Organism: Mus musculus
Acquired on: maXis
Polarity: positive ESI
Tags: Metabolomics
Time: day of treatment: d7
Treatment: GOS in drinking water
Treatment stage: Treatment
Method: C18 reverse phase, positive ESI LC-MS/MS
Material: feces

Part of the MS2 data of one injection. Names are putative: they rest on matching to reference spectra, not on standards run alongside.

Spectrum(spectrum_id=1, charge_state="1+", rt_sec=33, selected_ion_mz=298.1285, mzs=[87.0307, 91.0543, 103.0540, 105.0691, 107.0489, 120.0802, 130.0652, 131.0567, 132.0804, 134.0962, 144.0807, 156.0808, 162.0909, 168.0804, 170.0961, 174.0909, 198.0915, 216.1022, 234.1124, 235.1154, 262.1075, 280.1183], intensities=[9, 12, 22, 15, 11, 51, 24, 24, 39, 9, 26, 21, 17, 6, 7, 9, 15, 20, 100, 16, 28, 10], assignment=["", "C7H7+", "C8H7+ (loss of C6H13NO6)", "C8H9+ (loss of C6H11NO6)", "C7H7O+ (loss of C7H13NO5)", "C8H10N+ (loss of C6H10O6)", "C9H8N+ (loss of C5H12O6)", "", "C9H10N+ (loss of C5H10O6)", "C9H12N+ (loss of C5H8O6)", "C10H10N+ (loss of C4H10O6)", "C11H10N+ (loss of C3H10O6)", "C10H12NO+ (loss of C4H8O5)", "C12H10N+ (loss of C2H10O6)", "C12H12N+ (loss of C2H8O6)", "C11H12NO+ (loss of C3H8O5)", "C13H12NO+ (loss of CH8O5)", "C13H14NO2+ (loss of CH6O4)", "C13H16NO3+ (loss of CH2O2 + H2O)", "", "C14H16NO4+ (loss of 2 H2O)", "C14H18NO5+ (loss of H2O)"])
Assignment: Ion C14H20NO6+, likely [M+H]+ of C14H19NO6; structure open. Confidence 0.99.
Structure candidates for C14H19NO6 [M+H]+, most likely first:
  O=C(O)C(Cc1ccccc1)NCC1(O)OCC(O)C1O, p=28%
  O=CC(NC(Cc1ccccc1)C(=O)O)C(O)C(O)CO (in silico), p=5%
  O=C(O)C(Cc1ccccc1)N=CC(O)C(O)C(O)CO (in silico), p=3%
  not listed, p=64%

Spectrum(spectrum_id=2, charge_state="1+", rt_sec=94, selected_ion_mz=162.0551, mzs=[89.0382, 91.0533, 101.0354, 106.0640, 107.0489, 115.0402, 116.0493, 117.0315, 117.0547, 120.0438, 128.0238, 129.9908, 133.0515, 134.0589, 144.0446, 145.0487, 146.0607, 148.0045, 148.0390, 162.0554], intensities=[32, 8, 4, 10, 7, 5, 100, 6, 21, 4, 5, 4, 16, 22, 36, 4, 3, 5, 6, 29], assignment=["C7H5+ (loss of C2H3NO2)", "C7H7+ (loss of C2HNO2)", "", "C7H8N+ (loss of C2O2)", "C7H7O+ (loss of C2HNO)", "", "C8H6N+ (loss of CH2O2)", "", "", "C7H6NO+ (loss of C2H2O)", "", "", "C8H7NO+•", "C8H8NO+ (loss of CO)", "C9H6NO+ (loss of H2O)", "", "", "", "C8H6NO2+ (loss of CH2)", "C9H8NO2+ precursor"])
Assignment: Composition C9H8NO2+; not identified further. Class: Quinolines and derivatives. Confidence 1.00.

Spectrum(spectrum_id=3, charge_state="1+", rt_sec=155, selected_ion_mz=146.0604, mzs=[77.0370, 91.0532, 92.0557, 100.0268, 101.0380, 102.0414, 103.0525, 105.0315, 117.0567, 118.0655, 119.0500, 127.0483, 128.0494, 129.0515, 130.0408, 132.0442, 133.0516, 146.0594], intensities=[4, 20, 4, 5, 10, 5, 5, 5, 22, 8, 4, 3, 100, 16, 4, 11, 8, 17], assignment=["", "C7H7+ (loss of C2HNO)", "", "", "C8H5+ (loss of CH3NO)", "", "", "", "C8H7N+•", "C8H8N+ (loss of CO)", "", "", "C9H6N+ (loss of H2O)", "", "", "C8H6NO+ (loss of CH2)", "", "C9H8NO+ precursor"])
Assignment: Composition C9H8NO+; not identified further. Class: Isoquinolines and derivatives. Possibly formed in the source. Confidence 1.00.

Spectrum(spectrum_id=4, charge_state="1+", rt_sec=184, selected_ion_mz=542.2692, mzs=[86.0964, 120.0802, 138.0540, 166.0503, 184.0602, 187.1444, 200.0923, 211.1444, 218.1017, 221.1285, 251.1378, 261.1240, 265.1537, 266.1584, 269.1488, 279.1349, 279.1693, 293.1483, 295.1642, 313.1750, 331.1865, 458.2271], intensities=[26, 27, 26, 22, 27, 61, 42, 26, 37, 30, 34, 25, 100, 23, 33, 46, 68, 41, 87, 50, 35, 33], assignment=["C5H12N+", "C8H10N+", "C7H8NO2+", "C8H8NO3+", "C8H10NO4+", "C9H19N2O2+", "", "C11H19N2O2+", "C9H16NO5+", "C12H17N2O2+", "C13H19N2O3+", "C14H17N2O3+", "C14H21N2O3+", "", "C13H21N2O4+", "C17H17N3O+•", "C15H23N2O3+", "C15H21N2O4+", "C15H23N2O4+", "C15H25N2O5+", "C15H27N2O6+", "C24H32N3O6+ (loss of CH8O4)"])
Assignment: Ion C25H40N3O10+, likely [M+H]+ of C25H39N3O10; structure open. Confidence 0.93.
Structure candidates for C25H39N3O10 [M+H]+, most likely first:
  CC(C)CC(NC(=O)C(NCC(=O)C(O)C(O)C(O)CO)C(C)O)C(=O)NC(Cc1ccccc1)C(=O)O (in silico), p=18%
  CCC(C)C(NC(=O)C(NCC(=O)C(O)C(O)C(O)CO)C(C)O)C(=O)NC(Cc1ccccc1)C(=O)O (in silico), p=3%
  not listed, p=79%

Spectrum(spectrum_id=5, charge_state="1+", rt_sec=193, selected_ion_mz=146.0599, mzs=[77.0370, 78.0338, 79.0575, 86.9096, 89.0371, 89.9474, 90.0436, 91.0536, 94.0617, 103.0554, 106.0646, 107.0518, 117.0568, 117.0896, 118.0621, 119.0678, 120.0781, 121.0287, 122.0346, 128.0491, 130.0641, 146.0590], intensities=[15, 12, 10, 9, 12, 10, 13, 81, 10, 19, 15, 11, 100, 11, 52, 17, 11, 10, 11, 17, 32, 10], assignment=["", "C5H4N+ (loss of C4H4O)", "", "", "", "", "", "C7H7+ (loss of C2HNO)", "", "", "", "", "C8H7N+•", "", "", "", "", "", "", "C9H6N+ (loss of H2O)", "", "C9H8NO+ precursor"])
Assignment: Composition C9H8NO+; not identified further. Confidence 1.00.

Spectrum(spectrum_id=6, charge_state="1+", rt_sec=210, selected_ion_mz=535.2752, mzs=[86.0576, 86.0948, 112.0753, 116.0694, 120.0803, 121.0812, 130.0855, 131.0868, 132.0649, 159.0766, 225.1585, 226.1608, 227.1389, 243.1700, 245.1490, 246.1543, 253.1535, 254.1539, 263.1389, 264.1418, 271.1629, 273.1436], intensities=[6, 13, 12, 55, 31, 8, 20, 6, 50, 10, 45, 10, 7, 20, 100, 10, 17, 6, 45, 9, 6, 28], assignment=["", "", "C6H10NO+", "C5H10NO2+", "C8H10N+", "", "C6H12NO2+", "", "C5H10NO3+", "C6H11N2O3+", "C12H21N2O2+", "", "C11H19N2O3+", "C12H23N2O3+", "C11H21N2O4+", "", "C13H21N2O3+", "", "C14H19N2O3+", "", "", "C12H21N2O5+"])
Assignment: Ion C26H39N4O8+, likely [M+H]+ of C26H38N4O8; structure open. Confidence 0.91.

Spectrum(spectrum_id=7, charge_state="1+", rt_sec=274, selected_ion_mz=389.2667, mzs=[93.0668, 105.0687, 107.0845, 117.0702, 119.0850, 121.1005, 145.0980, 147.1166, 155.0847, 159.1152, 173.0964, 173.1312, 185.1316, 197.1335, 209.1355, 225.1613, 227.1414, 229.1560, 255.1704, 335.2369, 353.2462, 371.2563], intensities=[25, 38, 36, 22, 22, 24, 31, 20, 20, 40, 23, 35, 24, 26, 24, 22, 34, 24, 21, 47, 100, 59], assignment=["", "C8H9+", "C8H11+", "C9H9+", "C9H11+", "C9H13+", "", "C11H15+", "C12H11+", "", "C12H13O+", "C13H17+", "C14H17+", "", "", "", "C16H19O+ (loss of C8H18O3)", "", "", "C24H31O+ (loss of 3 H2O)", "C24H33O2+ (loss of 2 H2O)", "C24H35O3+ (loss of H2O)"])
Assignment: Composition C24H37O4+; not identified further. Class: Steroids and steroid derivatives. Confidence 1.00.

Spectrum(spectrum_id=8, charge_state="1+", rt_sec=292, selected_ion_mz=817.5817, mzs=[159.1164, 161.1313, 213.1640, 313.2155, 337.2518, 355.2624, 356.2659, 357.2688, 373.2728, 374.2754, 391.2809], intensities=[6, 4, 4, 3, 14, 100, 29, 5, 61, 15, 5], assignment=["C12H15+", "", "", "", "C24H33O+", "C24H35O2+", "", "", "C24H37O3+", "", ""])
Assignment: Composition C48H81O10+; not identified further. Confidence 1.00.
Structure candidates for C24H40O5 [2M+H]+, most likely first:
  cholic acid, CC(CCC(=O)O)C1CCC2C3C(O)CC4CC(O)CCC4(C)C3CC(O)C12C, p=30%
  not listed, p=70%

Spectrum(spectrum_id=9, charge_state="1+", rt_sec=349, selected_ion_mz=371.2576, mzs=[105.0682, 119.0859, 131.0850, 133.1009, 145.1011, 147.1169, 157.1016, 159.1136, 161.1318, 171.1165, 173.1336, 183.1165, 185.1321, 187.1504, 197.1340, 199.1469, 201.1622, 213.1621, 261.1800, 268.2634, 325.2522, 355.2589], intensities=[53, 42, 42, 30, 100, 79, 32, 39, 53, 35, 32, 35, 29, 26, 28, 50, 37, 61, 29, 71, 36, 66], assignment=["", "C9H11+", "C10H11+", "C10H13+", "C11H13+", "C11H15+", "C12H13+", "", "C12H17+", "C13H15+", "", "C14H15+ (loss of C10H20O3)", "C14H17+ (loss of C10H18O3)", "", "", "C15H19+ (loss of C9H16O3)", "C15H21+ (loss of C9H14O3)", "C16H21+ (loss of C8H14O3)", "", "", "C23H33O+ (loss of CH2O2)", ""])
Assignment: Composition C24H35O3+; not identified further. Class: Steroids and steroid derivatives. Confidence 1.00.
Structure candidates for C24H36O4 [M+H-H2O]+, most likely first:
  3,12-Diketocholanic acid, CC(CCC(=O)O)C1CCC2C3CCC4CC(=O)CCC4(C)C3CC(=O)C12C, p=42%
  not listed, p=58%

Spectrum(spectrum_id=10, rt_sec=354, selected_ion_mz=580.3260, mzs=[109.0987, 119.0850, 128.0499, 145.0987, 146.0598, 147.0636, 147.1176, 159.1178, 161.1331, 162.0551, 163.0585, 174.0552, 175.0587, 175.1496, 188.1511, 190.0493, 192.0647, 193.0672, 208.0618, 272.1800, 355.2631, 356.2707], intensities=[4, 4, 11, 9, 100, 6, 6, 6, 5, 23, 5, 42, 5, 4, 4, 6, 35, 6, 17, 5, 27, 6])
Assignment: No confident match or formula.

Spectrum(spectrum_id=11, charge_state="1+", rt_sec=369, selected_ion_mz=785.5900, mzs=[195.1387, 215.1780, 247.1682, 321.2567, 337.2509, 339.2674, 340.2699, 355.2617, 356.2662, 357.2782, 358.2809, 359.2829, 373.2728, 375.2875], intensities=[3, 4, 4, 4, 4, 10, 3, 9, 3, 100, 30, 4, 7, 4], assignment=["", "", "", "", "", "C24H35O+", "", "C24H35O2+", "", "C24H37O2+", "", "", "C24H37O3+", ""])
Assignment: Composition C48H81O8+; not identified further. Confidence 1.00.
Structure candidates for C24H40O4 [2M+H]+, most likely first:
  Deoxycholic acid, CC(CCC(=O)O)C1CCC2C3CCC4CC(O)CCC4(C)C3CC(O)C12C, p=30%
  ChenoDeoxyCholic acid, CC(CCC(=O)O)C1CCC2C3C(O)CC4CC(O)CCC4(C)C3CCC12C, p=13%
  Hyodeoxycholic acid, CC(CCC(=O)O)C1CCC2C3CC(O)C4CC(O)CCC4(C)C3CCC12C, p=5%
  CC(CCC(=O)O)C1CCC2C3CCC4CC(O)CCC4(C)C3C(O)CC12C, p=4%
  1beta,3alpha-Dihydroxy-5beta-cholan-24-oic Acid, CC(CCC(=O)O)C1CCC2C3CCC4CC(O)CC(O)C4(C)C3CCC12C, p=3%
  not listed, p=45%

Spectrum(spectrum_id=12, charge_state="1+", rt_sec=376, selected_ion_mz=807.5701, mzs=[413.2659, 414.2684, 415.2804, 415.3602, 416.2845, 417.2851, 433.2916], intensities=[100, 38, 90, 3, 31, 5, 13], assignment=["", "", "C24H40NaO4+", "", "", "", ""])
Assignment: Composition C48H80NaO8+; not identified further. Class: Steroids and steroid derivatives. Confidence 1.00.

Spectrum(spectrum_id=13, charge_state="1+", rt_sec=388, selected_ion_mz=405.2984, mzs=[105.0692, 121.1007, 133.1007, 135.1168, 145.1006, 147.1161, 149.1322, 157.1007, 159.1160, 161.1319, 173.1316, 187.1450, 199.1488, 201.1618, 213.1623, 215.1796, 225.1606, 243.1718, 309.2558, 327.2660, 337.2513, 355.2621], intensities=[37, 20, 33, 23, 58, 62, 25, 20, 45, 39, 26, 21, 21, 37, 42, 100, 30, 24, 38, 68, 28, 34], assignment=["C8H9+", "C9H13+", "C10H13+", "C10H15+", "C11H13+", "C11H15+", "C11H17+", "C12H13+", "C12H15+", "C12H17+", "C13H17+", "", "", "", "C16H21+ (loss of C9H20O4)", "C16H23+ (loss of C9H18O4)", "", "", "C23H33+ (loss of C2H8O4)", "C23H35O+ (loss of C2H6O3)", "C24H33O+ (loss of CH8O3)", "C24H35O2+ (loss of CH6O2)"])
Assignment: C25H40O4, [M+H]+: methyl (3alpha)-3-hydroxy-12-oxocholan-24-oate or an isomer (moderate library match). COC(=O)CCC(C)C1CCC2C3CCC4CC(O)CCC4(C)C3CC(=O)C12C

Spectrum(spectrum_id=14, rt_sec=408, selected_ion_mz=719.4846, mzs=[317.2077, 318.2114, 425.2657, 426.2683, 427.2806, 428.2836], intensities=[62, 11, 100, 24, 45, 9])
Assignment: Unassigned.

Spectrum(spectrum_id=15, charge_state="1+", rt_sec=409, selected_ion_mz=405.2989, mzs=[107.0854, 109.1002, 133.1001, 145.1008, 147.1161, 149.1330, 159.1165, 161.1324, 187.1486, 199.1477, 201.1641, 213.1633, 215.1795, 227.1778, 307.2378, 309.2561, 319.2405, 325.2503, 353.2454, 355.2621, 369.2785, 371.2569], intensities=[22, 24, 22, 90, 73, 22, 47, 37, 23, 48, 35, 53, 30, 31, 31, 100, 22, 66, 24, 38, 29, 22], assignment=["C8H11+", "C8H13+", "C10H13+", "C11H13+", "C11H15+", "C11H17+", "C12H15+", "C12H17+", "C14H19+", "C15H19+", "C15H21+", "C16H21+ (loss of C9H20O4)", "C16H23+ (loss of C9H18O4)", "C17H23+ (loss of C8H18O4)", "", "C23H33+ (loss of C2H8O4)", "C24H31+ (loss of CH10O4)", "", "", "C24H35O2+ (loss of CH6O2)", "C25H37O2+ (loss of 2 H2O)", ""])
Assignment: Level 3: C25H40O4 | [M+H]+ | methyl (3alpha)-3-hydroxy-12-oxocholan-24-oate or isomer | OC1CCC2(C)C(CCC3C2CC(=O)C2(C)C(C(C)CCC(=O)OC)CCC32)C1

Spectrum(spectrum_id=16, charge_state="1+", rt_sec=424, selected_ion_mz=387.2889, mzs=[95.0855, 107.0854, 109.1000, 119.0848, 121.1010, 133.1010, 135.1169, 145.0999, 147.1166, 159.1173, 161.1316, 171.1168, 183.1177, 201.1658, 211.1489, 213.1635, 215.1797, 261.1849, 337.2516, 338.2540, 355.2631, 369.2791], intensities=[48, 79, 74, 76, 53, 96, 52, 69, 100, 68, 83, 48, 52, 82, 54, 69, 52, 47, 68, 52, 71, 77], assignment=["C7H11+", "C8H11+", "C8H13+", "C9H11+", "C9H13+", "C10H13+", "C10H15+", "C11H13+", "C11H15+", "C12H15+", "C12H17+", "C13H15+", "", "", "", "C16H21+ (loss of C9H18O3)", "C16H23+ (loss of C9H16O3)", "C17H25O2+ (loss of C8H14O)", "C24H33O+ (loss of CH6O2)", "", "C24H35O2+ (loss of CH4O)", "C25H37O2+ (loss of H2O)"])
Assignment: Composition C25H39O3+; not identified further. Confidence 0.99.
